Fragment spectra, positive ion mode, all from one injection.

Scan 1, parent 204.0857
[186.0753,0.04] "C8H12NO4+ loss of H2O"
[168.0647,0.05] "C8H10NO3+ loss of 2 H2O"
[149.0228,0.04]
[144.0649,0.25] "C6H10NO3+ loss of C2H4O2"
[139.0579,0.04]
[138.0544,1.00] "C7H8NO2+ loss of CH6O3"
[126.0546,0.20] "C6H8NO2+ loss of C2H6O3"
[109.0283,0.03] "C6H5O2+ loss of C2H9NO3"
[98.0601,0.06] "C5H8NO+"
[97.0285,0.02] "C5H5O2+"
[96.0445,0.06] "C5H6NO+"
[84.0446,0.07] "C4H6NO+"
Best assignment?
C8H15NO6, seen as [M+H-H2O]+. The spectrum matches N-acetylglucosamine, CC(O)=NC1C(O)OC(CO)C(O)C1O (MSI level 2). The isomer N-Acetyl-D-Mannosamine (CC(=O)NC(C=O)C(O)C(O)C(O)CO) fits about as well. RT = 8.7 min

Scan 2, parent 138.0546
[138.0545,1.00] "C7H8NO2+ (precursor)"
[121.1007,0.04]
[121.0287,0.02]
[120.0443,0.02]
[110.0603,0.04] "C6H8NO+ loss of CO"
[97.0649,0.03]
[97.0288,0.07] "C5H5O2+ loss of C2H3N"
[96.0446,0.73] "C5H6NO+ loss of C2H2O"
[95.0856,0.07]
[93.0700,0.11]
[90.0221,0.02]
[83.0494,0.10] "C5H7O+ loss of C2HNO"
[82.0654,0.08] "C5H8N+ loss of C2O2"
[81.0701,0.07]
[79.0544,0.03] "C6H7+ loss of CHNO2"
[69.0704,0.03]
[69.0340,0.23] "C4H5O+ loss of C3H3NO"
[59.0497,0.02]
[56.9653,0.13]
What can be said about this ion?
Composition C7H8NO2+; not identified further. RT = 8.7 min

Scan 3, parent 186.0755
[186.0756,0.17] "C8H12NO4+ (precursor)"
[168.0647,0.09] "C8H10NO3+ loss of H2O"
[144.0650,0.38] "C6H10NO3+ loss of C2H2O"
[143.0634,0.03]
[139.0578,0.05]
[138.0545,1.00] "C7H8NO2+ loss of CH4O2"
[127.0387,0.04]
[126.0547,0.21] "C6H8NO2+ loss of C2H4O2"
[109.1013,0.05]
[109.0284,0.06] "C6H5O2+ loss of C2H7NO2"
[107.0856,0.03]
[98.0602,0.08] "C5H8NO+ loss of C3H4O3"
[97.0287,0.03]
[96.0446,0.11] "C5H6NO+ loss of C3H6O3"
[95.0858,0.03]
[75.0265,0.04]
[69.0452,0.05]
Best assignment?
Composition C8H12NO4+; not identified further. Likely class: Organooxygen compounds. RT = 8.7 min.
Chance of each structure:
  N-acetylglucosamine, CC(=O)NC1C(O)OC(CO)C(O)C1O as [M+H-2H2O]+ 0.30
  N-Acetyl-D-Mannosamine, CC(=O)NC(C=O)C(O)C(O)C(O)CO as [M+H-2H2O]+ 0.13
  CC(=O)NC1C2OCC(O2)C(O)C1O as [M+H-H2O]+ 0.09
  2-Acetamidoglucal, CC(=O)NC1=COC(CO)C(O)C1O as [M+H-H2O]+ 0.08
  CC(=O)NC1=CC(O)C(CO)OC1O as [M+H-H2O]+ 0.06
  not listed 0.34

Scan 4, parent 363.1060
[345.0941,0.03]
[314.0729,0.07]
[313.0695,0.46] "C17H13O6+ loss of CH6O2"
[302.1095,0.14]
[301.1061,1.00] "C17H17O5+ loss of CH2O3"
[287.0872,0.03]
[286.0828,0.24] "C16H14O5+•"
[285.0754,0.07] "C16H13O5+ loss of C2H6O3"
[272.0625,0.03]
[271.0593,0.26] "C15H11O5+ loss of C3H8O3"
[258.0850,0.02]
[257.0798,0.10] "C15H13O4+"
What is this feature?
C18H19O8+; most likely C18H18O8 as [M+H]+. No structure assigned. RT = 8.7 min.
Chance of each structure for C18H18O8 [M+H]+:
  COC(=O)c1cc(OC)cc(OC)c1Oc1cc(C)cc(O)c1C(=O)O (in silico) 0.06
  8'-O-methylasterric acid, COC(=O)c1cc(O)cc(OC)c1Oc1cc(C)cc(OC)c1C(=O)O 0.05
  not listed 0.89

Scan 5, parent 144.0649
[144.0654,1.00] "C6H10NO3+ (precursor)"
[126.0549,0.13] "C6H8NO2+ loss of H2O"
[126.0265,0.03]
[122.0191,0.15]
[121.9661,0.15]
[109.0284,0.09] "C6H5O2+ loss of H2O + NH3"
[103.9555,0.21]
[101.0235,0.03] "C4H5O3+ loss of C2H5N"
[100.1122,0.15]
[99.0441,0.21] "C5H7O2+ loss of CH3NO"
[98.0601,0.17] "C5H8NO+ loss of CH2O2"
[97.1014,0.09]
[97.0286,0.11] "C5H5O2+ loss of CH5NO"
[88.0235,0.09]
[85.0653,0.03] "C5H9O+ loss of CHNO2"
[85.0285,0.18] "C4H5O2+ loss of C2H5NO"
[84.9600,0.12]
[84.0449,0.04] "C4H6NO+ loss of C2H4O2"
[83.0859,0.04]
[81.0701,0.05]
[81.0340,0.04] "C5H5O+ loss of CH5NO2"
[79.0183,0.14] "C5H3O+ loss of CH7NO2"
[71.0496,0.17] "C4H7O+ loss of C2H3NO2"
[70.0657,0.06] "C4H8N+ loss of C2H2O3"
[70.0131,0.05]
[69.0340,0.18] "C4H5O+ loss of C2H5NO2"
[62.9294,0.03]
[55.0548,0.06] "C4H7+ loss of C2H3NO3"
Best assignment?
Composition C6H10NO3+; not identified further. Possibly formed in the source. May be an in-source fragment of scan 1. RT = 8.8 min

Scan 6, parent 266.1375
[249.1115,0.07] "C14H17O4+ loss of NH3"
[232.1054,0.03]
[231.1010,0.41] "C14H15O3+ loss of H2O + NH3"
[214.0938,0.10]
[213.0903,1.00] "C14H13O2+ loss of 2 H2O + NH3"
[195.0804,0.09] "C14H11O+ loss of H9NO3"
[189.0907,0.09] "C12H13O2+ loss of C2H7NO2"
[185.0962,0.10] "C13H13O+ loss of CH7NO3"
[173.0590,0.16] "C11H9O2+ loss of C3H11NO2"
[171.0799,0.34] "C12H11O+ loss of C2H9NO3"
[98.9844,0.04]
What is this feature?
C14H20NO4+; most likely C14H16O4 as [M+NH4]+. No structure assigned. RT = 8.8 min.
Chance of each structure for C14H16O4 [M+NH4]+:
  8-hydroxy-3-(4-oxopentyl)-3,4-dihydroisochromen-1-one, CC(=O)CCCC1Cc2cccc(O)c2C(=O)O1 0.19
  not listed 0.81

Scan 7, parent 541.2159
[411.1619,0.14]
[410.1588,0.92] "C23H24NO6+"
[378.1332,0.05] "C22H20NO5+"
[350.1383,0.06] "C21H20NO4+"
[251.1106,0.05]
[250.1319,0.02]
[250.1067,0.60] "C13H16NO4+"
[233.0796,0.02]
[231.0847,0.10]
[231.0643,0.06] "C13H11O4+"
[230.0805,1.00] "C13H12NO3+"
[223.1161,0.06]
[223.0599,0.02]
[222.1118,0.79] "C12H16NO3+"
[208.0963,0.05] "C11H14NO3+"
[206.1170,0.33] "C12H16NO2+"
[195.1013,0.04]
[182.0895,0.06]
[181.0854,0.80] "C10H13O3+"
[180.1021,0.05] "C10H14NO2+"
[164.0702,0.05] "C9H10NO2+"
[161.0598,0.06] "C10H9O2+"
[160.0757,0.02]
[151.0384,0.02]
[141.0545,0.05] "C7H9O3+"
[125.0593,0.02]
[125.0231,0.86] "C6H5O3+"
[70.0291,0.04] "C3H4NO+"
What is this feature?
Composition C28H33N2O9+; not identified further. RT = 8.8 min

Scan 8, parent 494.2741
[423.2158,0.29] "C26H31O5+ loss of H9NO3"
[409.2001,0.11] "C25H29O5+ loss of CH11NO3"
[391.1891,0.15] "C25H27O4+"
[383.2211,0.06] "C24H31O4+"
[381.2041,0.15] "C24H29O4+"
[367.1878,0.05]
[363.1950,0.15] "C24H27O3+"
[349.1418,0.09]
[345.1830,0.03]
[339.1926,0.04]
[339.1570,0.07]
[321.1839,0.10]
[321.1471,0.11]
[279.1369,0.27]
[237.1268,0.06] "C17H17O+"
[234.1567,0.12]
[233.1526,1.00] "C15H21O2+"
[215.1423,0.19] "C15H19O+"
[203.1427,0.05] "C14H19O+"
[191.1058,0.09] "C12H15O2+"
[187.1481,0.04] "C14H19+"
[174.1355,0.03]
[173.1318,0.32] "C13H17+"
[173.0961,0.05] "C12H13O+"
[171.0910,0.10]
[159.0913,0.06]
[133.1009,0.03]
[95.0492,0.06] "C6H7O+"
Annotation?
C26H40NO8+; most likely C26H36O8 as [M+NH4]+. No structure assigned. RT = 8.7 min

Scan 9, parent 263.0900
[263.0902,0.86] "C14H15O5+ (precursor)"
[248.0667,0.03]
[246.0832,0.10]
[245.1522,0.06]
[245.0798,1.00] "C14H13O4+ loss of H2O"
[230.0563,0.03]
[227.0204,0.03]
[225.0409,0.11]
[223.0632,0.03]
[221.0801,0.19] "C12H13O4+ loss of C2H2O"
[217.1572,0.03]
[217.0857,0.13] "C13H13O3+ loss of CH2O2"
[189.0905,0.03]
[185.0947,0.02]
[161.0956,0.09] "C11H13O+"
[161.0592,0.21] "C10H9O2+"
[147.0799,0.15] "C10H11O+"
[135.0800,0.03]
[135.0435,0.08] "C8H7O2+"
[133.0642,0.08] "C9H9O+"
[121.0645,0.07] "C8H9O+"
[95.0858,0.02]
Identity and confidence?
C14H15O5+; most likely C14H14O5 as [M+H]+. No structure assigned. RT = 8.8 min

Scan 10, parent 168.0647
[168.0654,0.04] "C8H10NO3+ (precursor)"
[151.1119,0.03]
[151.0960,0.18]
[139.0580,0.03]
[138.0544,1.00] "C7H8NO2+ loss of CH2O"
[133.1010,0.03]
[133.0852,0.03]
[126.0545,0.20] "C6H8NO2+ loss of C2H2O"
[123.1165,0.19]
[123.0804,0.04]
[121.1010,0.04]
[112.9915,0.03]
[111.0801,0.02]
[111.0206,0.05]
[109.1012,0.06]
[109.0647,0.14] "C7H9O+ loss of CHNO2"
[109.0285,0.03]
[107.0856,0.18]
[106.0655,0.02]
[98.0600,0.13] "C5H8NO+ loss of C3H2O2"
[96.0446,0.32] "C5H6NO+ loss of C3H4O2"
[95.0857,0.04]
[93.0701,0.11] "C7H9+ loss of CHNO3"
[89.0599,0.36]
[83.0499,0.03]
[81.0701,0.14] "C6H9+ loss of C2HNO3"
[79.0543,0.03]
[69.0338,0.02]
Identity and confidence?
Composition C8H10NO3+; not identified further. Possibly formed in the source. RT = 8.7 min

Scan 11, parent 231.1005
[231.1019,0.12] "C14H15O3+ (precursor)"
[214.0933,0.07]
[213.0903,1.00] "C14H13O2+ loss of H2O"
[195.0799,0.47] "C14H11O+ loss of 2 H2O"
[189.0911,0.18] "C12H13O2+ loss of C2H2O"
[185.1313,0.04]
[185.0953,0.37] "C13H13O+ loss of CH2O2"
[185.0595,0.06] "C12H9O2+ loss of C2H6O"
[173.0592,0.25] "C11H9O2+ loss of C3H6O"
[171.0799,0.68] "C12H11O+ loss of C2H4O2"
[161.0956,0.33] "C11H13O+ loss of C3H2O2"
[157.0648,0.07] "C11H9O+ loss of C3H6O2"
[147.0804,0.14] "C10H11O+ loss of C4H4O2"
[131.0855,0.03]
[121.1014,0.04]
[121.0647,0.08] "C8H9O+"
[111.0439,0.04] "C6H7O2+"
[109.1013,0.04]
[107.0853,0.03]
[95.0860,0.03]
[90.0238,0.03]
[81.0706,0.03]
[67.8880,0.03]
[58.0436,0.03]
What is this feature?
Composition C14H15O3+; not identified further. Possibly an in-source product of scan 6. RT = 8.8 min

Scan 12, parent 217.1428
[217.1406,0.16] "C11H21O4+ (precursor)"
[199.1331,0.08] "C11H19O3+ loss of H2O"
[199.0959,0.05]
[173.0804,0.35] "C8H13O4+ loss of C3H8"
[171.1367,0.09] "C10H19O2+ loss of CH2O2"
[171.1012,0.09] "C9H15O3+ loss of C2H6O"
[155.0698,0.39] "C8H11O3+ loss of C3H10O"
[153.0904,0.18] "C9H13O2+ loss of C2H8O2"
[135.0801,0.29] "C9H11O+ loss of C2H10O3"
[126.0994,0.06]
[125.0959,1.00] "C8H13O+ loss of C3H8O3"
[111.1167,0.14] "C8H15+"
[111.0440,0.21] "C6H7O2+"
[107.0856,0.44] "C8H11+"
[101.0601,0.06] "C5H9O2+"
[97.1013,0.86] "C7H13+"
[93.0700,0.09] "C7H9+"
[91.0546,0.06] "C7H7+"
[89.0599,0.06] "C4H9O2+"
[83.0859,0.18] "C6H11+"
[83.0493,0.08] "C5H7O+"
[81.0703,0.07] "C6H9+"
[79.0546,0.18] "C6H7+"
[70.0656,0.10]
[69.0704,0.25] "C5H9+"
[69.0341,0.06] "C4H5O+"
[67.0547,0.08] "C5H7+"
[55.0550,0.19] "C4H7+"
Identity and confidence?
Level 4: C11H20O4 | [M+H]+. RT = 8.7 min

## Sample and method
The study covers: Bacteria, Fungi
MS platform: Q Exactive Plus
Preparation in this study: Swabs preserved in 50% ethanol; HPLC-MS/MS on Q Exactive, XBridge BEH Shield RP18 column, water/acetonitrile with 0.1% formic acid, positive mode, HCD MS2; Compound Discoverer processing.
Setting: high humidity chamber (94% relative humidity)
Material: building material coupon swab
Study: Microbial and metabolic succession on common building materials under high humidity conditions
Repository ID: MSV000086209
